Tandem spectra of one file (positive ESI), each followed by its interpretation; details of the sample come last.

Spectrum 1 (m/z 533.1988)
(91.890 : 5); (91.893 : 5); (109.029 : 13) <C6H5O2+>; (127.039 : 11) <C6H7O3+>; (146.060 : 100) <C9H8NO+>; (147.064 : 7); (162.055 : 11) <C9H8NO2+>; (174.055 : 40) <C10H8NO2+>; (192.066 : 34) <C10H10NO3+>; (196.204 : 5); (269.773 : 6); (300.086 : 7); (318.097 : 13); (336.107 : 7) <C16H18NO7+>
Interpretation: C22H33N2O13+; most likely C22H29NO13 as [M+NH4]+. No structure assigned. RT = 1.5 min

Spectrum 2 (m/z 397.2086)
(70.066 : 87) <C4H8N+>; (71.069 : 5); (116.071 : 20) <C5H10NO2+>; (120.081 : 6) <C8H10N+>; (141.102 : 6) <C7H13N2O+>; (169.097 : 8) <C8H13N2O2+>; (213.124 : 100) <C10H17N2O3+>; (214.127 : 12); (284.161 : 4) <C13H22N3O4+>
Interpretation: C18H29N4O6+; most likely C18H28N4O6 as [M+H]+. No structure assigned. RT = 1.5 min.
Ranked candidates for C18H28N4O6 [M+H]+: 13% CC(=O)NC(C)C(=O)NC(C)C(=O)N1CCCC1C(=O)N1CCCC1C(=O)O (in silico); 87% something else

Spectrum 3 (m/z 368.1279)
(70.065 : 17) <C4H8N+>; (106.065 : 50) <C7H8N+>; (116.071 : 100) <C5H10NO2+>; (147.092 : 19) <C9H11N2+>; (160.043 : 17) <C6H10NO2S+>; (162.055 : 69) <C9H8NO2+>; (173.092 : 40) <C7H13N2O3+>; (174.059 : 26) <C7H12NO2S+>; (175.087 : 20) <C10H11N2O+>; (190.050 : 21) <C10H8NO3+>; (197.092 : 56) <C9H13N2O3+>; (208.061 : 31) <C10H10NO4+>; (307.111 : 26) <C15H19N2O3S+ (CH3NO2 lost)>; (324.138 : 22) <C15H22N3O3S+ (CO2 lost)>
Interpretation: C16H22N3O5S+; most likely C16H21N3O5S as [M+H]+. No structure assigned. Class: Carboxylic acids and derivatives. RT = 1.5 min.
Ranked candidates for C16H21N3O5S [M+H]+: 48% CC1(C)SC(C(NC(=O)C(N)c2ccccc2)C(=O)O)NC1C(=O)O; 52% something else

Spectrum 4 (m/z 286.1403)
(70.066 : 6) <C4H8N+>; (86.097 : 100) <C5H12N+>; (87.100 : 5); (127.087 : 4) <C6H11N2O+>; (132.102 : 17) <C6H14NO2+>; (155.045 : 22) <C6H7N2O3+>
Interpretation: C12H20N3O5+; most likely C12H19N3O5 as [M+H]+. No structure assigned. RT = 1.5 min.
Ranked candidates for C12H19N3O5 [M+H]+: 26% CC(C)CC(NC(=O)CCC1NC(=O)NC1=O)C(=O)O; 74% something else

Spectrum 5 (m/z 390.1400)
(57.070 : 5) <C4H9+>; (71.086 : 8) <C5H11+>; (149.024 : 46) <C8H5O3+>; (167.034 : 6) <C8H7O4+>; (179.070 : 100) <C10H11O3+>; (180.074 : 11); (197.081 : 30) <C10H13O4+>; (230.139 : 5) <C11H20NO4+>; (307.165 : 5)
Interpretation: C16H24NO10+; most likely C16H20O10 as [M+NH4]+. No structure assigned. RT = 1.5 min

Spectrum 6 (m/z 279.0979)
(60.045 : 7) <C2H6NO+>; (70.065 : 5) <C4H8N+>; (85.029 : 5) <C4H5O2+>; (123.044 : 6) <C7H7O2+>; (146.060 : 100) <C9H8NO+>; (147.064 : 5); (149.023 : 30) <C8H5O3+>; (174.055 : 6) <C10H8NO2+>; (177.055 : 44) <C10H9O3+>; (215.082 : 63) <C12H11N2O2+ (CH2O2 + H2O lost)>; (216.085 : 9); (261.087 : 83) <C13H13N2O4+ (H2O lost)>; (262.091 : 14); (279.095 : 7) <C13H15N2O5+ precursor>
Interpretation: C13H15N2O5+; most likely C13H14N2O5 as [M+H]+. No structure assigned. Class: Carboxylic acids and derivatives. RT = 1.5 min.
Ranked candidates for C13H14N2O5 [M+H]+: 6% O=C(Cc1c[nH]c2cc(O)ccc12)NC(CO)C(=O)O (in silico); 4% O=C(Cc1c[nH]c2ccc(O)cc12)NC(CO)C(=O)O (in silico); 90% something else

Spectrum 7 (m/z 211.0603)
(67.055 : 6) <C5H7+>; (95.049 : 44) <C6H7O+>; (105.034 : 55) <C7H5O+>; (119.049 : 21) <C8H7O+ (C2H4O4 lost)>; (147.044 : 26) <C9H7O2+ (CH2O2 + H2O lost)>; (149.060 : 100) <C9H9O2+ (CH2O3 lost)>; (150.063 : 11); (165.055 : 5) <C9H9O3+ (CH2O2 lost)>
Interpretation: Composition C10H11O5+; not identified further. RT = 1.6 min

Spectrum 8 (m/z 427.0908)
(70.065 : 4); (120.081 : 10); (125.060 : 6) <C7H9O2+>; (153.055 : 28) <C8H9O3+>; (170.057 : 5); (185.081 : 100) <C9H13O4+>; (186.084 : 7); (198.091 : 5); (213.124 : 8); (343.166 : 13)
Interpretation: C15H23O12S+; most likely C15H22O12S as [M+H]+. No structure assigned. RT = 1.6 min.
Ranked candidates for C15H22O12S [M+H]+: 7% COc1cc(OC2OC(COS(=O)(=O)O)C(O)C(O)C2O)cc(OC)c1OC; 4% COc1cc(OC2OC(CO)C(OS(=O)(=O)O)C(O)C2O)cc(OC)c1OC (in silico); 89% something else

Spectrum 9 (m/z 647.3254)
(74.060 : 36) <C3H8NO+>; (84.045 : 39) <C4H6NO+>; (86.097 : 24) <C5H12N+>; (116.071 : 43) <C5H10NO2+>; (126.055 : 100) <C6H8NO2+>; (138.055 : 14) <C7H8NO2+>; (168.066 : 9) <C8H10NO3+>; (199.108 : 8) <C9H15N2O3+>; (200.140 : 39) <C9H18N3O2+>; (204.087 : 27) <C8H14NO5+>; (211.108 : 17) <C10H15N2O3+>; (217.119 : 47) <C9H17N2O4+>; (228.135 : 74) <C10H18N3O3+>; (329.182 : 22) <C14H25N4O5+>
Interpretation: C27H47N6O12+; most likely C27H46N6O12 as [M+H]+. No structure assigned. Class: Carboxylic acids and derivatives. RT = 1.7 min.
Ranked candidates for C27H46N6O12 [M+H]+: 9% CC(=O)NC1C(NC(=O)CC(N)C(=O)NC(CC(C)C)C(=O)NC(C(=O)N2CCCC2C(=O)O)C(C)O)OC(CO)C(O)C1O (in silico); 3% CC(=O)NC1C(OC(C)C(NC(=O)C(CC(C)C)NC(=O)C(N)CC(N)=O)C(=O)N2CCCC2C(=O)O)OC(CO)C(O)C1O (in silico); 88% something else

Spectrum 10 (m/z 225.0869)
(58.066 : 21) <C3H8N+>; (60.081 : 12); (79.054 : 19) <C6H7+>; (87.044 : 13) <C4H7O2+>; (90.977 : 23); (91.054 : 13) <C7H7+>; (93.070 : 68) <C7H9+>; (121.065 : 39) <C8H9O+>; (165.055 : 79) <C9H9O3+ (CH4N2O lost)>; (166.058 : 14); (179.082 : 17) <C9H11N2O2+ (CH2O2 lost)>; (207.077 : 100) <C10H11N2O3+ (H2O lost)>; (208.080 : 11); (225.087 : 15) <C10H13N2O4+ precursor>
Interpretation: C10H13N2O4+; most likely C10H12N2O4 as [M+H]+. No structure assigned. RT = 1.7 min

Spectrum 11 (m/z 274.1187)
(86.096 : 13); (116.071 : 7) <C5H10NO2+>; (121.065 : 5) <C8H9O+>; (130.065 : 100) <C9H8N+>; (131.069 : 8); (149.060 : 5) <C9H9O2+>; (157.076 : 5) <C10H9N2+>; (159.092 : 7) <C10H11N2+>; (188.071 : 7) <C11H10NO2+ (C3H6N2O lost)>; (202.086 : 5) <C12H12NO2+ (C2H4N2O lost)>; (222.062 : 7); (240.072 : 11); (256.108 : 8) <C14H14N3O2+ (H2O lost)>; (266.051 : 11)
Interpretation: Formula only (level 4): C14H15N3O3, [M+H]+. RT = 1.8 min

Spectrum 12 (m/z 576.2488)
(69.034 : 8) <C4H5O+>; (73.065 : 17) <C4H9O+>; (81.034 : 12) <C5H5O+>; (85.029 : 72) <C4H5O2+>; (97.028 : 14) <C5H5O2+>; (99.044 : 11) <C5H7O2+>; (101.060 : 16) <C5H9O2+>; (103.039 : 66) <C4H7O3+>; (109.029 : 20) <C6H5O2+>; (127.039 : 100) <C6H7O3+>; (145.050 : 44) <C6H9O4+>; (163.060 : 33) <C6H11O5+>; (259.118 : 35) <C12H19O6+>; (379.160 : 10) <C16H27O10+>
Interpretation: C22H42NO16+; most likely C22H38O16 as [M+NH4]+. No structure assigned. RT = 1.9 min

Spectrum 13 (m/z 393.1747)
(70.066 : 8) <C4H8N+>; (149.023 : 7) <C8H5O3+>; (155.043 : 16) <C4H8N2NaO3+>; (207.111 : 8) <C9H16N2NaO2+>; (234.122 : 6) <C10H17N3NaO2+>; (235.069 : 8) <C9H12N2NaO4+>; (250.116 : 17) <C10H17N3NaO3+>; (257.187 : 6) <C13H25N2O3+>; (278.112 : 14) <C11H17N3NaO4+>; (279.096 : 35) <C11H16N2NaO5+>; (296.122 : 56) <C11H19N3NaO5+ (C5H7NO lost)>; (297.125 : 6); (324.190 : 6); (393.175 : 100) <C16H26N4NaO6+ precursor>
Interpretation: C16H26N4NaO6+; most likely C16H26N4O6 as [M+Na]+. No structure assigned. RT = 1.9 min

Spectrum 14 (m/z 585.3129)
(70.066 : 66) <C4H8N+>; (98.060 : 57) <C5H8NO+>; (116.071 : 27) <C5H10NO2+>; (126.055 : 30) <C6H8NO2+>; (164.107 : 13) <C10H14NO+>; (194.118 : 46) <C11H16NO2+>; (212.128 : 54) <C11H18NO3+>; (213.124 : 93) <C10H17N2O3+>; (230.139 : 100) <C11H20NO4+>; (248.150 : 25) <C11H22NO5+>; (261.160 : 30) <C15H21N2O2+>; (291.171 : 52) <C16H23N2O3+>; (309.182 : 59) <C16H25N2O4+>; (310.176 : 42)
Interpretation: C27H45N4O10+; most likely C27H44N4O10 as [M+H]+. No structure assigned. Class: Carboxylic acids and derivatives. RT = 1.9 min.
Ranked candidates for C27H44N4O10 [M+H]+: 12% CC(C)CC(NCC(=O)C(O)C(O)C(O)CO)C(=O)N1CCCC1C(=O)N1CCCC1C(=O)N1CCCC1C(=O)O (in silico); 5% CCC(C)C(NCC(=O)C(O)C(O)C(O)CO)C(=O)N1CCCC1C(=O)N1CCCC1C(=O)N1CCCC1C(=O)O (in silico); 83% something else

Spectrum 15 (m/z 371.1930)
(70.066 : 24) <C4H8N+>; (72.081 : 42) <C4H10N+>; (86.097 : 23) <C5H12N+>; (87.055 : 93) <C3H7N2O+>; (114.092 : 81) <C6H12NO+>; (116.071 : 100) <C5H10NO2+>; (142.087 : 45) <C7H12NO2+>; (146.060 : 39) <C9H8NO+>; (171.077 : 20) <C7H11N2O3+>; (185.092 : 23) <C8H13N2O3+>; (195.077 : 46) <C9H11N2O3+>; (196.061 : 78) <C9H10NO4+>; (213.087 : 30) <C9H13N2O4+>; (230.114 : 27) <C9H16N3O4+>
Interpretation: C16H27N4O6+; most likely C16H26N4O6 as [M+H]+. No structure assigned. RT = 1.9 min

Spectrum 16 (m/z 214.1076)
(83.049 : 6) <C5H7O+>; (86.097 : 6); (137.060 : 100) <C8H9O2+ (C2H7NO2 lost)>; (138.063 : 11); (169.077 : 8); (179.071 : 13) <C10H11O3+ (H2O + NH3 lost)>
Interpretation: C10H16NO4+; most likely C10H12O4 as [M+NH4]+. No structure assigned. RT = 1.9 min

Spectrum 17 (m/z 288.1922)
(72.081 : 9) <C4H10N+>; (86.060 : 17) <C4H8NO+>; (86.097 : 85) <C5H12N+>; (112.076 : 48) <C6H10NO+>; (129.102 : 21) <C6H13N2O+>; (132.102 : 100) <C6H14NO2+>; (157.097 : 31) <C7H13N2O2+>; (157.134 : 44) <C8H17N2O+>; (186.113 : 45) <C9H16NO3+>; (203.139 : 70) <C9H19N2O3+ (C4H7NO lost)>; (225.160 : 20) <C12H21N2O2+ (CH5NO2 lost)>; (271.166 : 82) <C13H23N2O4+ (NH3 lost)>; (272.169 : 10); (288.192 : 28) <C13H26N3O4+ precursor>
Interpretation: C13H26N3O4+; most likely C13H25N3O4 as [M+H]+. No structure assigned. RT = 1.9 min

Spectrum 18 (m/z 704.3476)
(74.060 : 27) <C3H8NO+>; (84.045 : 32) <C4H6NO+>; (86.097 : 34) <C5H12N+>; (116.071 : 35) <C5H10NO2+>; (126.055 : 100) <C6H8NO2+>; (138.055 : 10) <C7H8NO2+>; (172.072 : 22) <C6H10N3O3+>; (204.087 : 33) <C8H14NO5+>; (229.155 : 16) <C11H21N2O3+>; (238.083 : 14) <C10H12N3O4+>; (255.109 : 80) <C10H15N4O4+>; (256.113 : 9); (273.120 : 22) <C10H17N4O5+>; (368.193 : 19) <C16H26N5O5+>
Interpretation: C29H50N7O13+; most likely C29H49N7O13 as [M+H]+. No structure assigned. RT = 2.0 min

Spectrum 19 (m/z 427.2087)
(70.066 : 25) <C4H8N+>; (72.081 : 45) <C4H10N+>; (84.081 : 9) <C5H10N+>; (86.097 : 13) <C5H12N+>; (104.107 : 10) <C5H14NO+>; (150.092 : 49) <C9H12NO+>; (177.055 : 51) <C10H9O3+>; (198.112 : 9) <C10H16NO3+>; (216.124 : 21) <C10H18NO4+>; (244.097 : 22); (343.166 : 100) <C19H23N2O4+ (CH8O4 lost)>; (344.170 : 18); (373.177 : 12) <C20H25N2O5+ (3 H2O lost)>; (391.187 : 14) <C20H27N2O6+ (2 H2O lost)>
Interpretation: C20H31N2O8+; most likely C20H30N2O8 as [M+H]+. No structure assigned. RT = 2.0 min.
Ranked candidates for C20H30N2O8 [M+H]+: 21% COc1cc(C=CC(=O)NCCCCNCC(=O)C(O)C(O)C(O)CO)ccc1O (in silico); 79% something else

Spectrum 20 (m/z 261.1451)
(60.045 : 27) <C2H6NO+>; (74.024 : 7) <C2H4NO2+>; (86.097 : 100) <C5H12N+>; (87.100 : 5); (102.055 : 18) <C4H8NO2+>; (116.071 : 12) <C5H10NO2+>; (120.081 : 11) <C8H10N+>; (130.050 : 19) <C5H8NO3+>; (132.102 : 76) <C6H14NO2+>; (145.076 : 33) <C9H9N2+>; (170.060 : 53); (171.064 : 6); (188.071 : 92); (189.074 : 12)
Interpretation: C11H21N2O5+; most likely C11H20N2O5 as [M+H]+. No structure assigned. RT = 2.0 min.
Ranked candidates for C11H20N2O5 [M+H]+: 5% 2-[[(4S)-4-amino-4-carboxybutanoyl]amino]hexanoic acid, CCCCC(NC(=O)CCC(N)C(=O)O)C(=O)O; 4% gamma-Glu-Ile, CCC(C)C(NC(=O)CCC(N)C(=O)O)C(=O)O; 4% gamma-Glutamylleucine, CC(C)CC(NC(=O)CCC(N)C(=O)O)C(=O)O; 87% something else

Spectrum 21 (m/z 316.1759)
(60.081 : 17) <C3H10N+>; (81.070 : 12) <C6H9+>; (85.029 : 100) <C4H5O2+>; (86.097 : 15) <C5H12N+>; (102.091 : 53) <C5H12NO+>; (109.065 : 18) <C7H9O+>; (123.117 : 12) <C9H15+>; (137.060 : 51) <C8H9O2+>; (146.060 : 18) <C9H8NO+>; (149.060 : 60) <C9H9O2+>; (150.063 : 17); (211.097 : 21) <C11H15O4+>; (257.102 : 15) <C12H17O6+ (C3H9N lost)>; (316.176 : 72) <C15H26NO6+ precursor>
Interpretation: acylcarnitine; CAR 8:2;O2; C15H25NO6; [M+H]+. Only the carbons, unsaturation and extra oxygens of the chain are known. RT = 2.0 min

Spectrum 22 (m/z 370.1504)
(70.066 : 18) <C4H8N+>; (109.029 : 14) <C6H5O2+>; (120.081 : 14) <C8H10N+>; (125.047 : 29) <C6H7NO2+•>; (127.039 : 20) <C6H7O3+>; (146.060 : 100) <C9H8NO+>; (174.055 : 48) <C10H8NO2+>; (192.066 : 54) <C10H10NO3+>; (228.102 : 11) <C14H14NO2+>; (274.108 : 14) <C15H16NO4+ (C2H8O4 lost)>; (306.134 : 11) <C16H20NO5+ (CH2O2 + H2O lost)>; (318.098 : 14) <C16H16NO6+ (CH8O2 lost)>; (334.129 : 28) <C17H20NO6+ (2 H2O lost)>; (352.139 : 15) <C17H22NO7+ (H2O lost)>
Interpretation: C17H24NO8+; most likely C17H23NO8 as [M+H]+. No structure assigned. RT = 2.0 min.
Ranked candidates for C17H23NO8 [M+H]+: 6% O=C(CC1OC(CO)C(O)C(O)C1O)NC(Cc1ccccc1)C(=O)O; 5% O=C(O)CCc1ccc(NC(=O)CC2OC(CO)C(O)C(O)C2O)cc1; 4% NC(Cc1ccc(C(=O)CC2OC(CO)C(O)C(O)C2O)cc1)C(=O)O; 85% something else

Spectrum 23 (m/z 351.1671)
(60.056 : 4); (70.066 : 6) <C4H8N+>; (84.081 : 7) <C5H10N+>; (145.029 : 15) <C9H5O2+>; (146.060 : 6) <C9H8NO+>; (158.093 : 10) <C6H12N3O2+>; (175.119 : 32) <C6H15N4O2+>; (177.055 : 100) <C10H9O3+>; (178.058 : 10); (220.120 : 5); (222.149 : 4) <C13H20NO2+>; (351.167 : 51) <C16H23N4O5+ precursor>
Interpretation: C16H23N4O5+; most likely C16H22N4O5 as [M+H]+. No structure assigned. RT = 2.0 min.
Ranked candidates for C16H22N4O5 [M+H]+: 20% COc1cc(C=CC(=O)NC(CCCNC(=N)N)C(=O)O)ccc1O (in silico); 6% COc1ccc(C=CC(=O)NC(CCCN=C(N)N)C(=O)O)cc1O; 74% something else

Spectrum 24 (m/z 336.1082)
(81.034 : 8) <C5H5O+>; (86.097 : 4) <C5H12N+>; (109.029 : 11) <C6H5O2+>; (127.039 : 10) <C6H7O3+>; (146.060 : 100) <C9H8NO+>; (147.064 : 10); (174.055 : 25) <C10H8NO2+>; (192.066 : 12) <C10H10NO3+>; (207.065 : 11) <C11H11O4+>; (234.124 : 7)
Interpretation: Composition C16H18NO7+; not identified further. RT = 2.0 min.
Ranked candidates for C16H19NO8 [M+H-H2O]+: 8% 2-oxindole-3-acetyl-glucose, O=C(CC1C(=O)Nc2ccccc21)OC1OC(CO)C(O)C(O)C1O; 5% O=C(CC1C(=O)Nc2ccccc21)OCC1OC(O)C(O)C(O)C1O (in silico); 87% something else

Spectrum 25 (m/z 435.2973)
(70.065 : 6) <C4H8N+>; (100.076 : 14) <C5H10NO+>; (112.112 : 18) <C7H14N+>; (129.139 : 16) <C7H17N2+>; (147.044 : 8) <C9H7O2+>; (151.039 : 100) <C8H7O3+>; (171.150 : 6) <C9H19N2O+>; (191.070 : 84) <C11H11O3+>; (192.074 : 9); (197.129 : 8) <C10H17N2O2+>; (243.087 : 7); (248.128 : 17) <C14H18NO3+>; (271.213 : 15) <C13H27N4O2+>; (435.297 : 52) <C23H39N4O4+ precursor>
Interpretation: Best formula C23H38N4O4 as [M+H]+; not identified further. RT = 2.0 min

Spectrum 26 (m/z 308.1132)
(69.034 : 10) <C4H5O+>; (81.034 : 5) <C5H5O+>; (83.049 : 11) <C5H7O+>; (99.044 : 7) <C5H7O2+>; (121.065 : 8) <C8H9O+>; (146.060 : 100) <C9H8NO+>; (147.064 : 8); (162.055 : 28) <C9H8NO2+>; (174.055 : 18) <C10H8NO2+>; (177.055 : 13) <C10H9O3+>; (190.050 : 6) <C10H8NO3+>; (192.066 : 13) <C10H10NO3+>; (204.103 : 5) <C12H14NO2+>; (290.103 : 6) <C15H16NO5+ (H2O lost)>
Interpretation: C15H18NO6+; most likely C15H17NO6 as [M+H]+. No structure assigned. RT = 2.0 min

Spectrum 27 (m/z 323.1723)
(70.066 : 10) <C4H8N+>; (72.081 : 8) <C4H10N+>; (114.103 : 24) <C5H12N3+>; (121.065 : 14) <C8H9O+>; (145.029 : 11) <C9H5O2+>; (161.024 : 18) <C9H5O3+>; (162.055 : 14) <C9H8NO2+>; (177.055 : 72) <C10H9O3+>; (193.050 : 88) <C10H9O4+>; (194.053 : 12); (264.123 : 20) <C14H18NO4+ (CH5N3 lost)>; (305.161 : 8) <C15H21N4O3+ (H2O lost)>; (306.145 : 14) <C15H20N3O4+ (NH3 lost)>; (323.172 : 100) <C15H23N4O4+ precursor>
Interpretation: C15H23N4O4+; most likely C15H22N4O4 as [M+H]+. No structure assigned. Class: Cinnamic acids and derivatives. RT = 2.0 min

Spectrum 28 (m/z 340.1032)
(73.029 : 11) <C3H5O2+>; (97.029 : 4) <C5H5O2+>; (145.029 : 10) <C9H5O2+>; (162.055 : 100) <C9H8NO2+>; (163.059 : 11); (177.055 : 60) <C10H9O3+>; (178.058 : 14); (190.050 : 29) <C10H8NO3+>; (208.061 : 38) <C10H10NO4+>; (209.064 : 4)
Interpretation: C15H18NO8+; most likely C15H17NO8 as [M+H]+. No structure assigned. RT = 2.0 min

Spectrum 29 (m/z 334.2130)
(72.081 : 34) <C4H10N+>; (100.076 : 57) <C5H10NO+>; (109.029 : 13) <C6H5O2+>; (117.102 : 12) <C5H13N2O+>; (146.060 : 21) <C9H8NO+>; (147.044 : 100) <C9H7O2+>; (148.048 : 11); (149.060 : 8) <C9H9O2+>; (153.055 : 14) <C8H9O3+>; (171.149 : 19) <C9H19N2O+>; (188.176 : 58) <C9H22N3O+>; (195.065 : 14); (218.118 : 8) <C13H16NO2+>; (334.213 : 55) <C18H28N3O3+ precursor>
Interpretation: C18H28N3O3+; most likely C18H27N3O3 as [M+H]+. No structure assigned. RT = 2.1 min.
Ranked candidates for C18H27N3O3 [M+H]+: 19% CC(=O)NCCCNCCCCNC(=O)C=Cc1ccc(O)cc1 (in silico); 81% something else

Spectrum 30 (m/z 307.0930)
(72.081 : 34) <C4H10N+>; (84.045 : 14) <C4H6NO+>; (86.097 : 44); (130.065 : 57) <C9H8N+>; (145.029 : 14) <C9H5O2+>; (146.060 : 33) <C9H8NO+>; (157.076 : 100) <C10H9N2+>; (158.060 : 78) <C10H8NO+>; (175.087 : 68) <C10H11N2O+>; (175.119 : 19); (177.055 : 63) <C10H9O3+>; (203.082 : 15) <C11H11N2O2+>; (261.087 : 42) <C13H13N2O4+ (CH2O2 lost)>; (274.187 : 14)
Interpretation: C14H15N2O6+; most likely C14H14N2O6 as [M+H]+. No structure assigned. RT = 2.1 min

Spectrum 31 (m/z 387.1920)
(60.081 : 100) <C3H10N+>; (70.066 : 21) <C4H8N+>; (72.081 : 22) <C4H10N+>; (84.081 : 16) <C5H10N+>; (86.097 : 36) <C5H12N+>; (107.049 : 51) <C7H7O+>; (121.065 : 51) <C8H9O+>; (136.076 : 40) <C8H10NO+>; (147.044 : 21) <C9H7O2+>; (162.055 : 89) <C9H8NO2+>; (207.065 : 20) <C11H11O4+>; (208.061 : 25) <C10H10NO4+>; (222.076 : 40) <C11H12NO4+>; (387.192 : 62) <C21H27N2O5+ precursor>
Interpretation: C21H27N2O5+; most likely C21H27N2O5 as [M]+. No structure assigned. RT = 2.1 min.
Ranked candidates for C21H27N2O5 [M]+: 22% C[N+](C)(C)C(Cc1ccc(O)cc1)C(=O)NC(Cc1ccc(O)cc1)C(=O)O (in silico); 78% something else

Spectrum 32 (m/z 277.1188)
(69.034 : 41) <C4H5O+>; (84.045 : 19) <C4H6NO+>; (114.103 : 7); (120.081 : 100) <C8H10N+>; (121.084 : 9); (146.060 : 56) <C9H8NO+>; (147.044 : 21) <C9H7O2+>; (174.055 : 5) <C10H8NO2+>; (186.092 : 12) <C12H12NO+ (C2H5NO3 lost)>; (231.113 : 46) <C13H15N2O2+ (CH2O2 lost)>; (232.117 : 5); (259.108 : 28) <C14H15N2O3+ (H2O lost)>; (260.092 : 18) <C14H14NO4+ (NH3 lost)>; (260.111 : 5)
Interpretation: Composition C14H17N2O4+; not identified further. RT = 2.1 min

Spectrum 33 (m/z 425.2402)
(70.065 : 51) <C4H8N+>; (72.081 : 24) <C4H10N+>; (116.071 : 21) <C5H10NO2+>; (213.124 : 100) <C10H17N2O3+>; (214.127 : 11); (249.074 : 9)
Interpretation: Composition C20H33N4O6+; not identified further. RT = 2.1 min

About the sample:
Sample origin: Mus musculus
Instrument: Q Exactive
Sample: material: feces; method: C18 positive mode DDA Q Exactive
Data set: Maternal Infant Mouse Antibiotics
MassIVE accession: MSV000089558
